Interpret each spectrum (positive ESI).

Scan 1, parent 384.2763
  67.0554, 121 <C5H7+>
  69.0711, 88 <C5H9+>
  81.0347, 69 <C5H5O+>
  81.0710, 999 <C6H9+>
  83.0867, 59 <C6H11+>
  95.0866, 429 <C7H11+>
  97.1021, 49 <C7H13+>
  109.1020, 113 <C8H13+>
  123.1180, 53 <C9H15+>
  146.0820, 39
  193.1954, 90 <C14H25+>
  221.1908, 47 <C15H25O+>
  366.2658, 476 <C21H36NO4+>
  384.2762, 106 <C21H38NO5+ (precursor)>
-> C21H38NO5+; most likely C21H37NO5 as [M+H]+. No structure assigned. Estimated probability 0.80. RT 4.7 min.

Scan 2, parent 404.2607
  55.0555, 205 <C4H7+>
  83.0503, 455 <C5H7O+>
  91.0553, 218 <C7H7+>
  119.0863, 271 <C9H11+>
  120.0817, 346 <C8H10N+>
  121.0655, 95 <C8H9O+>
  133.1019, 148 <C10H13+>
  145.1020, 702 <C11H13+>
  173.0971, 304 <C12H13O+>
  174.0919, 134 <C11H12NO+>
  266.1553, 225 <C18H20NO+>
  292.1709, 561 <C20H22NO+>
  322.2174, 121 <C22H28NO+>
  404.2600, 999 <C27H34NO2+ (precursor)>
-> Composition C27H34NO2+; not identified further. Estimated probability 0.93. RT 4.7 min.

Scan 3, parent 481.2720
  81.0708, 56 <C6H9+>
  107.0869, 35
  109.0657, 999 <C7H9O+>
  119.0862, 70 <C9H11+>
  120.0815, 129 <C8H10N+>
  121.0653, 50 <C8H9O+>
  145.1018, 91 <C11H13+>
  147.1174, 46 <C11H15+>
  174.0917, 46 <C11H12NO+>
  292.1700, 104 <C20H22NO+>
  294.1864, 186 <C20H24NO+>
  402.2446, 146 <C27H32NO2+>
  450.2666, 44
  464.2440, 88 <C28H34NO5+>
-> C28H37N2O5+; most likely C28H33NO5 as [M+NH4]+. No structure assigned. Estimated probability 0.90. RT 4.7 min.
Possible structures for C28H33NO5 [M+NH4]+ (probability): 0.21 cytochalasin Z16, CC1=CC2C=CCC(C)C(=O)C(C)C=COC(=O)OC23C(=O)NC(Cc2ccccc2)C3C1C; 0.79 none of these

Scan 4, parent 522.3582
  60.0820, 37
  86.0975, 184 <C5H12N+>
  125.0006, 100 <C2H6O4P+>
  184.0743, 999 <C5H15NO4P+>
  522.3580, 90 <C26H53NO7P+ (precursor)>
-> Composition C26H53NO7P+; not identified further. Likely class: Glycerophospholipids. Estimated probability 1.00. RT 4.7 min.

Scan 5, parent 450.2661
  91.0553, 145 <C7H7+>
  101.0607, 148 <C5H9O2+>
  119.0863, 205 <C9H11+>
  120.0816, 305 <C8H10N+>
  133.1019, 159 <C10H13+>
  145.1019, 682 <C11H13+>
  173.0971, 447 <C12H13O+>
  174.0918, 97 <C11H12NO+>
  266.1541, 98 <C18H20NO+>
  280.1701, 152 <C19H22NO+>
  292.1708, 830 <C20H22NO+>
  414.2448, 136 <C28H32NO2+>
  432.2556, 549 <C28H34NO3+>
  450.2658, 999 <C28H36NO4+ (precursor)>
-> Composition C28H36NO4+; not identified further. Estimated probability 0.94. RT 4.7 min.

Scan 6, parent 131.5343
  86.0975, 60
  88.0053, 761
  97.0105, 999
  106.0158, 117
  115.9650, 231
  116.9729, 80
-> No confident match or formula. RT 4.8 min.

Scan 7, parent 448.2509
  91.0553, 273 <C7H7+>
  105.0710, 145 <C8H9+>
  119.0863, 254 <C9H11+>
  120.0816, 509 <C8H10N+>
  127.0397, 260 <C6H7O3+>
  133.1019, 226 <C10H13+>
  145.1019, 999 <C11H13+>
  173.0971, 490 <C12H13O+>
  266.1552, 292 <C18H20NO+>
  292.1709, 878 <C20H22NO+>
  322.2161, 174 <C22H28NO+>
  404.2604, 645 <C27H34NO2+>
  430.2397, 468 <C28H32NO3+>
  448.2505, 967 <C28H34NO4+ (precursor)>
-> Composition C28H34NO4+; not identified further. Estimated probability 1.00. RT 4.8 min.
Possible structures for C28H33NO4 [M+H]+ (probability): 0.30 arthriniumnin A, CC1=CCC(=O)OC23C(=O)NC(Cc4ccccc4)C2C(C)C(C)=CC3C=CCC(C)C1=O; 0.70 none of these

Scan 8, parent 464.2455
  91.0552, 196 <C7H7+>
  109.0657, 999 <C7H9O+>
  119.0864, 285 <C9H11+>
  120.0817, 460 <C8H10N+>
  121.0653, 189 <C8H9O+>
  133.1021, 205 <C10H13+>
  145.1019, 710 <C11H13+>
  173.0971, 363 <C12H13O+>
  174.0920, 146 <C11H12NO+>
  266.1552, 202 <C18H20NO+>
  292.1709, 416 <C20H22NO+>
  294.1864, 310 <C20H24NO+>
  402.2447, 385 <C27H32NO2+>
  464.2450, 349 <C28H34NO5+ (precursor)>
-> Composition C28H34NO5+; not identified further. Likely class: Isoindoles and derivatives. Estimated probability 0.99. RT 4.9 min.
Possible structures for C28H33NO5 [M+H]+ (probability): 0.25 Arundisin F, CC1=CCOC(=O)OC23C(=O)NC(Cc4ccccc4)C2C(C)C(C)=CC3C=CCC(C)C1=O; 0.05 CC1=CCC(=O)OC23C(=O)NC(Cc4ccccc4)C2C(C)C2(C)OC2C3C=CCC(C)C1=O; 0.70 none of these

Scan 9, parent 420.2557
  91.0553, 101 <C7H7+>
  105.0708, 61 <C8H9+>
  109.0657, 999 <C7H9O+>
  119.0864, 80 <C9H11+>
  120.0816, 188 <C8H10N+>
  121.0656, 59 <C8H9O+>
  145.1019, 95 <C11H13+>
  172.0766, 62 <C11H10NO+>
  292.1698, 80 <C20H22NO+>
  294.1867, 121 <C20H24NO+>
  358.2184, 64 <C25H28NO+>
  384.2346, 115 <C27H30NO+>
  402.2441, 293 <C27H32NO2+>
  420.2536, 210 <C27H34NO3+ (precursor)>
-> Composition C27H34NO3+; not identified further. Estimated probability 0.98. RT 4.9 min.

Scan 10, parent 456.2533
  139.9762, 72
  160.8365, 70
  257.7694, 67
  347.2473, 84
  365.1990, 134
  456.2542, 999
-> No confident match or formula. RT 4.9 min.

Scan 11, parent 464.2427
  91.0556, 316 <C7H7+>
  105.0711, 167 <C8H9+>
  109.0660, 999 <C7H9O+>
  119.0869, 346 <C9H11+>
  120.0822, 577 <C8H10N+>
  121.0657, 202 <C8H9O+>
  133.1026, 170 <C10H13+>
  145.1024, 814 <C11H13+>
  173.0975, 387 <C12H13O+>
  174.0927, 169 <C11H12NO+>
  292.1715, 567 <C20H22NO+>
  294.1873, 291 <C20H24NO+>
  402.2469, 337 <C27H32NO2+>
  464.2409, 263 <C28H34NO5+ (precursor)>
-> Composition C28H34NO5+; not identified further. Likely class: Isoindoles and derivatives. Estimated probability 0.99. RT 5.0 min.
Possible structures for C28H33NO5 [M+H]+ (probability): 0.25 Arundisin F, CC1=CCOC(=O)OC23C(=O)NC(Cc4ccccc4)C2C(C)C(C)=CC3C=CCC(C)C1=O; 0.05 CC1=CCC(=O)OC23C(=O)NC(Cc4ccccc4)C2C(C)C2(C)OC2C3C=CCC(C)C1=O; 0.70 none of these

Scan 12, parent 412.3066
  55.0550, 112 <C4H7+>
  57.0707, 74 <C4H9+>
  69.0706, 264 <C5H9+>
  83.0861, 187 <C6H11+>
  96.0811, 40 <C6H10N+>
  97.1017, 162 <C7H13+>
  108.0809, 52 <C7H10N+>
  111.1171, 61 <C8H15+>
  126.0912, 229 <C7H12NO+>
  154.0858, 65 <C8H12NO2+>
  172.0966, 471 <C8H14NO3+>
  190.1072, 247 <C8H16NO4+>
  394.2946, 999 <C23H40NO4+>
  412.3033, 268 <C23H42NO5+ (precursor)>
-> Formula only (level 4): C23H41NO5, [M+H]+. RT 5.1 min.

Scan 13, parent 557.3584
  91.0547, 85 <C7H7+>
  107.0857, 74 <C8H11+>
  119.0858, 257 <C9H11+>
  120.0810, 336 <C8H10N+>
  133.1013, 80 <C10H13+>
  145.1008, 89 <C11H13+>
  209.1330, 77 <C16H17+>
  239.1799, 119 <C18H23+>
  252.1389, 118 <C17H18NO+>
  266.1540, 124 <C18H20NO+>
  278.1528, 76
  386.2477, 282 <C24H34O4+•>
  404.2582, 999 <C24H36O5+•>
  480.2732, 324 <C29H38NO5+>
-> C32H49N2O6+; most likely C32H45NO6 as [M+NH4]+. No structure assigned. Estimated probability 0.96. RT 5.1 min.

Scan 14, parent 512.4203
  89.0612, 999 <C4H9O2+>
  133.0874, 481 <C6H13O3+>
  177.1138, 102 <C8H17O4+>
  221.1404, 34
  327.2043, 550 <C14H31O8+>
  495.3904, 37
  512.4203, 145 <C26H58NO8+ (precursor)>
-> C26H58NO8+; most likely C26H54O8 as [M+NH4]+. No structure assigned. Likely class: Organooxygen compounds. Estimated probability 0.96. RT 5.2 min.
Possible structures for C26H54O8 [M+NH4]+ (probability): 0.30 Dodecylheptaglycol, CCCCCCCCCCCCOCCOCCOCCOCCOCCOCCOCCO; 0.05 CCCCCCCCCCC(C)OCCOCCOCCOCCOCCOCCOCCO (in silico); 0.65 none of these

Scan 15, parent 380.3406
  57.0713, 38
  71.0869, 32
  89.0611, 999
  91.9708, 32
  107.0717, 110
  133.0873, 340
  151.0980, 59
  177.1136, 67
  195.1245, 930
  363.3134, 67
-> No confident match or formula. RT 5.2 min.

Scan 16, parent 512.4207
  57.0713, 36
  71.0868, 30
  85.1025, 37
  89.0612, 999 <C4H9O2+>
  133.0873, 498 <C6H13O3+>
  177.1139, 96 <C8H17O4+>
  327.2044, 512 <C14H31O8+>
  495.3945, 87
  512.4208, 140 <C26H58NO8+ (precursor)>
-> C26H58NO8+; most likely C26H54O8 as [M+NH4]+. No structure assigned. Likely class: Organooxygen compounds. Estimated probability 0.95. RT 5.3 min.
Possible structures for C26H54O8 [M+NH4]+ (probability): 0.30 Dodecylheptaglycol, CCCCCCCCCCCCOCCOCCOCCOCCOCCOCCOCCO; 0.05 CCCCCCCCCCC(C)OCCOCCOCCOCCOCCOCCOCCO (in silico); 0.65 none of these

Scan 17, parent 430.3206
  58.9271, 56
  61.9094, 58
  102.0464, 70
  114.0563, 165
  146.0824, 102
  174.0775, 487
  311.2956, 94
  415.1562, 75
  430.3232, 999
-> No confident match or formula. RT 5.4 min.

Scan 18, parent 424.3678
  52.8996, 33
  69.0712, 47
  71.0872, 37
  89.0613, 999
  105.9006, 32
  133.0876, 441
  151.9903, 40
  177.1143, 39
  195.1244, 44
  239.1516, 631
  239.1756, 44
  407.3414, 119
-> No confident match or formula. RT 5.5 min.

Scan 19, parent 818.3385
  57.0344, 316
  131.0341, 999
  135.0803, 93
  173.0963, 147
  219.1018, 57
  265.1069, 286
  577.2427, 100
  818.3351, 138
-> Not annotated. RT 5.5 min.

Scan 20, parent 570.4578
  87.0447, 35
  89.0604, 999 <C4H9O2+>
  133.0861, 433 <C6H13O3+>
  177.1123, 114 <C8H17O4+>
  371.2275, 418 <C16H35O9+>
  570.4594, 179 <C29H64NO9+ (precursor)>
-> C29H64NO9+; most likely C29H60O9 as [M+NH4]+. No structure assigned. Estimated probability 0.95. RT 5.5 min.
Possible structures for C29H60O9 [M+NH4]+ (probability): 0.26 CCCCCCCCCCCC(C)OCCOCCOCCOCCOCCOCCOCCOCCO; 0.14 CCCCCCCCCCCCCOCCOCCOCCOCCOCCOCCOCCOCCO; 0.04 CCCCCCCCCCC(CC)OCCOCCOCCOCCOCCOCCOCCOCCO (in silico); 0.03 CCCCCCC(CCCCCC)OCCOCCOCCOCCOCCOCCOCCOCCO (in silico); 0.53 none of these

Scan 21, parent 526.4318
  87.0447, 38
  89.0603, 999
  107.0708, 52 <C4H11O3+>
  133.0861, 475
  177.1121, 110
  327.2013, 508 <C14H31O8+>
  526.4305, 112 <C27H60NO8+ (precursor)>
-> C27H60NO8+; most likely C27H56O8 as [M+NH4]+. No structure assigned. Likely class: Organooxygen compounds. Estimated probability 0.99. RT 5.5 min.
Possible structures for C27H56O8 [M+NH4]+ (probability): 0.19 CCCCCCCCCCCCCOCCOCCOCCOCCOCCOCCOCCO; 0.10 CCCCCCCCCCCC(C)OCCOCCOCCOCCOCCOCCOCCO (in silico); 0.71 none of these

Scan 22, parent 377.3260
  59.0446, 52
  89.0604, 999
  107.0707, 61 <C4H11O3+>
  133.0860, 304
  190.1310, 56
  195.1229, 706 <C8H19O5+>
-> C21H45O5+; most likely C21H44O5 as [M+H]+. No structure assigned. Likely class: Organooxygen compounds. Estimated probability 0.96. RT 5.5 min.
Possible structures for C21H44O5 [M+H]+ (probability): 0.40 2-[2-[2-(2-tridecoxyethoxy)ethoxy]ethoxy]ethanol, CCCCCCCCCCCCCOCCOCCOCCOCCO; 0.03 2-[2-[2-[2-(11-methyldodecoxy)ethoxy]ethoxy]ethoxy]ethanol, CC(C)CCCCCCCCCCOCCOCCOCCOCCO; 0.57 none of these

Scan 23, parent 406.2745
  91.0549, 179 <C7H7+>
  95.0863, 94 <C7H11+>
  107.0860, 153 <C8H11+>
  119.0858, 293 <C9H11+>
  120.0812, 566 <C8H10N+>
  121.0653, 176 <C8H9O+>
  121.1014, 133 <C9H13+>
  133.1013, 179 <C10H13+>
  147.1169, 103 <C11H15+>
  174.0918, 204 <C11H12NO+>
  266.1540, 282 <C18H20NO+>
  378.2777, 202 <C26H36NO+>
  388.2639, 158 <C27H34NO+>
  406.2738, 999 <C27H36NO2+ (precursor)>
-> Formula only (level 4): ion C27H36NO2+; adduct uncertain. RT 5.6 min.

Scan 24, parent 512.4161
  57.0708, 34
  89.0604, 999 <C4H9O2+>
  107.0707, 54 <C4H11O3+>
  133.0861, 459 <C6H13O3+>
  177.1123, 97 <C8H17O4+>
  327.2013, 468 <C14H31O8+>
  471.2680, 34
  495.3869, 32
  512.4164, 141 <C26H58NO8+ (precursor)>
-> C26H58NO8+; most likely C26H54O8 as [M+NH4]+. No structure assigned. Estimated probability 0.95. RT 5.6 min.
Possible structures for C26H54O8 [M+NH4]+ (probability): 0.30 Dodecylheptaglycol, CCCCCCCCCCCCOCCOCCOCCOCCOCCOCCOCCO; 0.05 CCCCCCCCCCC(C)OCCOCCOCCOCCOCCOCCOCCO (in silico); 0.65 none of these

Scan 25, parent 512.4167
  89.0605, 999 <C4H9O2+>
  91.9694, 44
  104.1419, 42
  133.0861, 485 <C6H13O3+>
  177.1123, 118 <C8H17O4+>
  327.2018, 544 <C14H31O8+>
  356.1074, 39
  452.8568, 43
  512.4135, 89 <C26H58NO8+ (precursor)>
-> C26H58NO8+; most likely C26H54O8 as [M+NH4]+. No structure assigned. Estimated probability 0.96. RT 5.7 min.
Possible structures for C26H54O8 [M+NH4]+ (probability): 0.30 Dodecylheptaglycol, CCCCCCCCCCCCOCCOCCOCCOCCOCCOCCOCCO; 0.05 CCCCCCCCCCC(C)OCCOCCOCCOCCOCCOCCOCCO (in silico); 0.65 none of these

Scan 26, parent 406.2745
  59.0093, 57
  105.0702, 114 <C8H9+>
  109.1018, 113 <C8H13+>
  119.0862, 106 <C9H11+>
  120.0812, 999 <C8H10N+>
  147.1170, 103 <C11H15+>
  157.1017, 120 <C12H13+>
  187.1488, 589 <C14H19+>
  203.1795, 71 <C15H23+>
  227.1792, 218 <C17H23+>
  229.7979, 68
  369.8536, 75
  388.2640, 126 <C27H34NO+>
  406.2722, 212 <C27H36NO2+ (precursor)>
-> The ion is best explained as C27H36NO2+. RT 5.7 min.

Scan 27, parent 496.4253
  57.0711, 32
  89.0612, 999
  103.0403, 44 <C4H7O3+>
  107.0721, 33
  133.0874, 434
  177.1140, 97
  283.1781, 633 <C12H27O7+>
  297.1575, 38
  496.4269, 47 <C26H58NO7+ (precursor)>
-> C26H58NO7+; most likely C26H54O7 as [M+NH4]+. No structure assigned. Estimated probability 0.91. RT 5.9 min.
Possible structures for C26H54O7 [M+NH4]+ (probability): 0.30 3,6,9,12,15,18-Hexaoxadotriacontan-1-ol, CCCCCCCCCCCCCCOCCOCCOCCOCCOCCOCCO; 0.07 CCCCCCCCCCCCC(C)OCCOCCOCCOCCOCCOCCO (in silico); 0.63 none of these

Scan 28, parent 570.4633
  87.0454, 55 <C4H7O2+>
  89.0612, 999 <C4H9O2+>
  133.0873, 465 <C6H13O3+>
  177.1140, 100 <C8H17O4+>
  371.2311, 390 <C16H35O9+>
  553.4380, 37
  570.4633, 191 <C29H64NO9+ (precursor)>
-> C29H64NO9+; most likely C29H60O9 as [M+NH4]+. No structure assigned. Estimated probability 0.95. RT 5.9 min.
Possible structures for C29H60O9 [M+NH4]+ (probability): 0.26 CCCCCCCCCCCC(C)OCCOCCOCCOCCOCCOCCOCCOCCO; 0.14 CCCCCCCCCCCCCOCCOCCOCCOCCOCCOCCOCCOCCO; 0.04 CCCCCCCCCCC(CC)OCCOCCOCCOCCOCCOCCOCCOCCO (in silico); 0.03 CCCCCCC(CCCCCC)OCCOCCOCCOCCOCCOCCOCCOCCO (in silico); 0.53 none of these

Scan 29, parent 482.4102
  89.0612, 999
  133.0873, 423
  177.1140, 91
  283.1779, 614 <C12H27O7+>
  356.2310, 58
  465.3839, 41
  482.4108, 61 <C25H56NO7+ (precursor)>
-> C25H56NO7+; most likely C25H52O7 as [M+NH4]+. No structure assigned. Likely class: Organooxygen compounds. Estimated probability 0.92. RT 5.9 min.
Possible structures for C25H52O7 [M+NH4]+ (probability): 0.28 CCCCCCCCCCCCCOCCOCCOCCOCCOCCOCCO; 0.06 CCCCCCCCCCCC(C)OCCOCCOCCOCCOCCOCCO (in silico); 0.66 none of these

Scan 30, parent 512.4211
  57.0872, 37
  89.0612, 999 <C4H9O2+>
  127.8682, 36
  133.0874, 428 <C6H13O3+>
  177.1140, 106 <C8H17O4+>
  187.2004, 47
  327.2054, 455
  495.3907, 54 <C26H55O8+>
  512.4227, 130 <C26H58NO8+ (precursor)>
-> C26H58NO8+; most likely C26H54O8 as [M+NH4]+. No structure assigned. Likely class: Organooxygen compounds. Estimated probability 0.96. RT 6.0 min.
Possible structures for C26H54O8 [M+NH4]+ (probability): 0.30 Dodecylheptaglycol, CCCCCCCCCCCCOCCOCCOCCOCCOCCOCCOCCO; 0.05 CCCCCCCCCCC(C)OCCOCCOCCOCCOCCOCCOCCO (in silico); 0.65 none of these

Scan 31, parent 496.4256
  89.0612, 999
  107.0717, 31
  133.0873, 452
  177.1140, 115
  283.1777, 625 <C12H27O7+>
  479.3994, 43
  496.4272, 69 <C26H58NO7+ (precursor)>
-> C26H58NO7+; most likely C26H54O7 as [M+NH4]+. No structure assigned. Likely class: Organooxygen compounds. Estimated probability 0.92. RT 6.0 min.
Possible structures for C26H54O7 [M+NH4]+ (probability): 0.30 3,6,9,12,15,18-Hexaoxadotriacontan-1-ol, CCCCCCCCCCCCCCOCCOCCOCCOCCOCCOCCO; 0.07 CCCCCCCCCCCCC(C)OCCOCCOCCOCCOCCOCCO (in silico); 0.63 none of these

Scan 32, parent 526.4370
  87.0456, 32
  89.0612, 999
  107.0717, 41 <C4H11O3+>
  133.0873, 518
  177.1136, 111
  327.2045, 576 <C14H31O8+>
  509.4093, 37
  526.4367, 143 <C27H60NO8+ (precursor)>
-> C27H60NO8+; most likely C27H56O8 as [M+NH4]+. No structure assigned. Estimated probability 0.99. RT 6.0 min.
Possible structures for C27H56O8 [M+NH4]+ (probability): 0.19 CCCCCCCCCCCCCOCCOCCOCCOCCOCCOCCOCCO; 0.10 CCCCCCCCCCCC(C)OCCOCCOCCOCCOCCOCCOCCO (in silico); 0.71 none of these

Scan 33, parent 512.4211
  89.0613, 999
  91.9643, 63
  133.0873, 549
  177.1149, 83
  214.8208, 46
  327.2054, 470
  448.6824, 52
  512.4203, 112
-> No confident match or formula. RT 6.1 min.

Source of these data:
Organism or sample type: Solanum tuberosum
MS platform: Orbitrap
Extract: methanol with 1% acetic acid
Material: tuber skin (periderm)
